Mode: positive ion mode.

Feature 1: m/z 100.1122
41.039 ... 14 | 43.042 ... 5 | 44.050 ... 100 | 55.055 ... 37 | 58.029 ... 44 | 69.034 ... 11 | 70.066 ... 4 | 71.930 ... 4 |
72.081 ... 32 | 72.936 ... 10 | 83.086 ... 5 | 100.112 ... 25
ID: Likely formula C6H13N ([M+H]+, ion C6H14N+). Estimated probability 0.97.
Possible structures for C6H13N [M+H]+ (probability): 0.13 CC1CCCCN1 | 0.06 Cyclohexylamine, NC1CCCCC1 | 0.03 2,5-dimethylpyrrolidine, CC1CCC(C)N1 | 0.78 other
Assigned peaks: 100.112 = C6H14N+ precursor | 83.086 = C6H11+ (NH3 lost) | 72.081 = C4H10N+ (C2H4 lost) | 55.055 = C4H7+ (C2H7N lost) | 44.050 = C2H6N+ (C4H8 lost) | 41.039 = C3H5+ (C3H9N lost)

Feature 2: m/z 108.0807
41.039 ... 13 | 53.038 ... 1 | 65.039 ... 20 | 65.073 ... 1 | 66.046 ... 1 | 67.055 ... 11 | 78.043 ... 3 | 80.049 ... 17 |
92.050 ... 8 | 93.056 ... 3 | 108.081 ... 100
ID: Level 3: C7H9N | [M+H]+ | 2,6-Dimethylpyridine or isomer | Cc1cccc(C)n1. Class: Organoheterocyclic compounds > Pyridines and derivatives.
Assigned peaks: 108.081 = C7H10N+ precursor | 92.050 = C6H6N+ (CH4 lost) | 80.049 = C5H6N+ (C2H4 lost) | 67.055 = C5H7+ (C2H3N lost) | 65.039 = C5H5+ (C2H5N lost) | 41.039 = C3H5+ (C4H5N lost)

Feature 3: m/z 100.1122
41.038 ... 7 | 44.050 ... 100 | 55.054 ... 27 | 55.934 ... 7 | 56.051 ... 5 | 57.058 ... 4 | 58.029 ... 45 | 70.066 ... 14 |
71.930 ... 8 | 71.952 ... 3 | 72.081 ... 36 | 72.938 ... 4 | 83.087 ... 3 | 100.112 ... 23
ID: Likely formula C6H13N ([M+H]+, ion C6H14N+). Estimated probability 0.97.
Possible structures for C6H13N [M+H]+ (probability): 0.13 CC1CCCCN1 | 0.06 Cyclohexylamine, NC1CCCCC1 | 0.03 2,5-dimethylpyrrolidine, CC1CCC(C)N1 | 0.78 other
Assigned peaks: 100.112 = C6H14N+ precursor | 72.081 = C4H10N+ (C2H4 lost) | 55.054 = C4H7+ (C2H7N lost) | 44.050 = C2H6N+ (C4H8 lost) | 41.038 = C3H5+ (C3H9N lost)

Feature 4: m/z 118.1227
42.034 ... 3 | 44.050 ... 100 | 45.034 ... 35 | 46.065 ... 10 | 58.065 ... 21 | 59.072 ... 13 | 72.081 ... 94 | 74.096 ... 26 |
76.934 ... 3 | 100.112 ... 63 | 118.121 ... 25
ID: Level 2: N,N-Diethylethanolamine | C6H15NO | [M+H]+ | C(C)N(CC)CCO. Class: Organic nitrogen compounds > Organonitrogen compounds.
Assigned peaks: 118.121 = C6H16NO+ precursor | 100.112 = C6H14N+ (H2O lost) | 74.096 = C4H12N+ (C2H4O lost) | 72.081 = C4H10N+ (C2H6O lost) | 58.065 = C3H8N+ (C3H8O lost) | 46.065 = C2H8N+ (C4H8O lost) | 45.034 = C2H5O+ (C4H11N lost) | 44.050 = C2H6N+ (C4H10O lost)

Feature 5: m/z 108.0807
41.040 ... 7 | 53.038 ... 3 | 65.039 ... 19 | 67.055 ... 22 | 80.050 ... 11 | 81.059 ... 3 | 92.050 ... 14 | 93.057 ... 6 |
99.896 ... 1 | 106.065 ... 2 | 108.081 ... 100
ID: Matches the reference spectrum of 2,6-Dimethylpyridine. Formula C7H9N, ion [M+H]+, structure c1ccc(C)nc1C. Belongs to Organoheterocyclic compounds > Pyridines and derivatives.
Assigned peaks: 108.081 = C7H10N+ precursor | 93.057 = C6H7N+• | 92.050 = C6H6N+ (CH4 lost) | 80.050 = C5H6N+ (C2H4 lost) | 67.055 = C5H7+ (C2H3N lost) | 65.039 = C5H5+ (C2H5N lost)

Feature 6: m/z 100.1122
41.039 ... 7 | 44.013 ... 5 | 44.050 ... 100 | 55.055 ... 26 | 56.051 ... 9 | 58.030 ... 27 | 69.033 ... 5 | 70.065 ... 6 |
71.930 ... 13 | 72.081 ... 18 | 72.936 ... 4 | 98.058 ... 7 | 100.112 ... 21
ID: Likely formula C6H13N ([M+H]+, ion C6H14N+). Estimated probability 0.97.
Possible structures for C6H13N [M+H]+ (probability): 0.13 CC1CCCCN1 | 0.06 Cyclohexylamine, NC1CCCCC1 | 0.03 2,5-dimethylpyrrolidine, CC1CCC(C)N1 | 0.78 other
Assigned peaks: 100.112 = C6H14N+ precursor | 72.081 = C4H10N+ (C2H4 lost) | 70.065 = C4H8N+ (C2H6 lost) | 55.055 = C4H7+ (C2H7N lost) | 44.050 = C2H6N+ (C4H8 lost) | 41.039 = C3H5+ (C3H9N lost)

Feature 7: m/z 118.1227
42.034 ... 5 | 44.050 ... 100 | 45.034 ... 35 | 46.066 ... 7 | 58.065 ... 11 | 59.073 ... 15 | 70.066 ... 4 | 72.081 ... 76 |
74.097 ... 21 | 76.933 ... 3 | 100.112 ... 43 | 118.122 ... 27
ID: [M+H]+ of N,N-Diethylethanolamine (C6H15NO); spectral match. CCN(CC)CCO. Belongs to Organonitrogen compounds.
Assigned peaks: 118.122 = C6H16NO+ precursor | 100.112 = C6H14N+ (H2O lost) | 74.097 = C4H12N+ (C2H4O lost) | 72.081 = C4H10N+ (C2H6O lost) | 58.065 = C3H8N+ (C3H8O lost) | 46.066 = C2H8N+ (C4H8O lost) | 45.034 = C2H5O+ (C4H11N lost) | 44.050 = C2H6N+ (C4H10O lost)

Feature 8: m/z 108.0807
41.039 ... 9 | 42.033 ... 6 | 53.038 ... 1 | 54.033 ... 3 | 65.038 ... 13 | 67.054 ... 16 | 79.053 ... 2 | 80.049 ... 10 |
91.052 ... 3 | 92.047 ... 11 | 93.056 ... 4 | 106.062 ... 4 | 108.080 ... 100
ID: [M+H]+ of 2,6-Dimethylpyridine (C7H9N); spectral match. Cc1cccc(C)n1. Class: Organoheterocyclic compounds / Pyridines and derivatives.
Assigned peaks: 108.080 = C7H10N+ precursor | 93.056 = C6H7N+• | 80.049 = C5H6N+ (C2H4 lost) | 79.053 = C6H7+ (CH3N lost) | 67.054 = C5H7+ (C2H3N lost) | 65.038 = C5H5+ (C2H5N lost) | 42.033 = C2H4N+ (C5H6 lost) | 41.039 = C3H5+ (C4H5N lost)

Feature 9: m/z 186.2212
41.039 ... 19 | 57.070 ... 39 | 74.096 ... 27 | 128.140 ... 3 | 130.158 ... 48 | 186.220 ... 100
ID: C12H27N, seen as [M+H]+. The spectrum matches Tributylamine, CCCCN(CCCC)CCCC (MSI level 2).
Assigned peaks: 186.220 = C12H28N+ precursor | 130.158 = C8H20N+ (C4H8 lost) | 74.096 = C4H12N+ | 57.070 = C4H9+

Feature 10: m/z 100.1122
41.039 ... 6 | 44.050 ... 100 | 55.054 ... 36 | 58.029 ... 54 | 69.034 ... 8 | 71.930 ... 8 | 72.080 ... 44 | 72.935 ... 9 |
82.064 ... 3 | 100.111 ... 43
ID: Likely formula C6H13N ([M+H]+, ion C6H14N+). Estimated probability 0.97.
Possible structures for C6H13N [M+H]+ (probability): 0.13 CC1CCCCN1 | 0.06 Cyclohexylamine, NC1CCCCC1 | 0.03 2,5-dimethylpyrrolidine, CC1CCC(C)N1 | 0.78 other
Assigned peaks: 100.111 = C6H14N+ precursor | 72.080 = C4H10N+ (C2H4 lost) | 55.054 = C4H7+ (C2H7N lost) | 44.050 = C2H6N+ (C4H8 lost) | 41.039 = C3H5+ (C3H9N lost)

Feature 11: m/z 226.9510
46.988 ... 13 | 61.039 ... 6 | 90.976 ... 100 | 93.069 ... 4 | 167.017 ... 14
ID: No confident match or formula.

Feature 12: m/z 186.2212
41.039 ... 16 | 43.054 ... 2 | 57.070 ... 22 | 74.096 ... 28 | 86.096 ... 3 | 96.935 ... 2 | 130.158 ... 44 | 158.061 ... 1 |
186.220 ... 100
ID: C12H27N, seen as [M+H]+. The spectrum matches Tributylamine, C(CCC)N(CCCC)CCCC (MSI level 2).
Assigned peaks: 186.220 = C12H28N+ precursor | 130.158 = C8H20N+ (C4H8 lost) | 86.096 = C5H12N+ | 74.096 = C4H12N+ | 57.070 = C4H9+

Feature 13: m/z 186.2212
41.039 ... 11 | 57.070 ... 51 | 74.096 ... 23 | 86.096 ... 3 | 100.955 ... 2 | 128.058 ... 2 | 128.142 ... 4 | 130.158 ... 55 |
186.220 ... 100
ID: Putatively Tributylamine (C12H27N, [M+H]+): CCCCN(CCCC)CCCC.
Assigned peaks: 186.220 = C12H28N+ precursor | 130.158 = C8H20N+ (C4H8 lost) | 128.142 = C8H18N+ (C4H10 lost) | 86.096 = C5H12N+ | 74.096 = C4H12N+ | 57.070 = C4H9+

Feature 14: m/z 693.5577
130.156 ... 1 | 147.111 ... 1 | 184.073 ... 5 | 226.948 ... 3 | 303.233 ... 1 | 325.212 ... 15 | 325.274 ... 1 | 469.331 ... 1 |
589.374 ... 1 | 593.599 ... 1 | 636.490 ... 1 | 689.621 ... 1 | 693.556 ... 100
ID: Not annotated.

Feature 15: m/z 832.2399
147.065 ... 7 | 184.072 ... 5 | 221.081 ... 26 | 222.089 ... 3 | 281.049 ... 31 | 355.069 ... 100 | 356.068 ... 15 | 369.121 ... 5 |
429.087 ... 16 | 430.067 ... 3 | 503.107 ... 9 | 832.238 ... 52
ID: No confident match or formula.

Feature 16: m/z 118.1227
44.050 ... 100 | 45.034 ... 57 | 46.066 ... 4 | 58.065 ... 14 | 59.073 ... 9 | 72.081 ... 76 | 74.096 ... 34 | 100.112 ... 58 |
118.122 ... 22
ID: [M+H]+, C6H15NO, CCN(CC)CCO, N,N-Diethylethanolamine [level 2]. Compound class: Organonitrogen compounds.
Assigned peaks: 118.122 = C6H16NO+ precursor | 100.112 = C6H14N+ (H2O lost) | 74.096 = C4H12N+ (C2H4O lost) | 72.081 = C4H10N+ (C2H6O lost) | 58.065 = C3H8N+ (C3H8O lost) | 46.066 = C2H8N+ (C4H8O lost) | 45.034 = C2H5O+ (C4H11N lost) | 44.050 = C2H6N+ (C4H10O lost)

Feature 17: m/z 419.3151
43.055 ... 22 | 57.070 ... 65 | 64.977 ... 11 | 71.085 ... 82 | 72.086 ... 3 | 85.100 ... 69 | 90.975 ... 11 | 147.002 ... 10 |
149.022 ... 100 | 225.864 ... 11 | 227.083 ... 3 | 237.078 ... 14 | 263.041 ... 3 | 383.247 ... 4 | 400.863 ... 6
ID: Neutral formula C26H42O4 ([M+H]+); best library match Bis(3,5,5-trimethylhexyl) phthalate, SMILES CC(CCOC(=O)c1ccccc1C(=O)OCCC(C)CC(C)(C)C)CC(C)(C)C. Ambiguous: Maxacalcitol (C=C1C(=CC=C2CCCC3(C)C2CCC3C(C)OCCC(C)(C)O)CC(O)CC1O) fits too.
Assigned peaks: 149.022 = C8H5O3+ | 85.100 = C6H13+ | 71.085 = C5H11+ | 57.070 = C4H9+ | 43.055 = C3H7+

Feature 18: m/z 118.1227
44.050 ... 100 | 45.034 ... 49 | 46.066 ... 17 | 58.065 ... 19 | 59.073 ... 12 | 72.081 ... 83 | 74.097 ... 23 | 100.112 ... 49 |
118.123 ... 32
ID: Level 2: N,N-Diethylethanolamine | C6H15NO | [M+H]+ | CCN(CC)CCO. Class: Organic nitrogen compounds / Organonitrogen compounds.
Assigned peaks: 118.123 = C6H16NO+ precursor | 100.112 = C6H14N+ (H2O lost) | 74.097 = C4H12N+ (C2H4O lost) | 72.081 = C4H10N+ (C2H6O lost) | 58.065 = C3H8N+ (C3H8O lost) | 46.066 = C2H8N+ (C4H8O lost) | 45.034 = C2H5O+ (C4H11N lost) | 44.050 = C2H6N+ (C4H10O lost)

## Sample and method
Organism: Homo sapiens
Instrument: 6545 Q-TOF LC/MS
Study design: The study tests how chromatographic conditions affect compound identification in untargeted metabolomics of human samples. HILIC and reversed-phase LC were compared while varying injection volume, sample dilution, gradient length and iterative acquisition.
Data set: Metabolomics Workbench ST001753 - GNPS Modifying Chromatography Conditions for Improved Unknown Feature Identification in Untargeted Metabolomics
Tags: GNPS
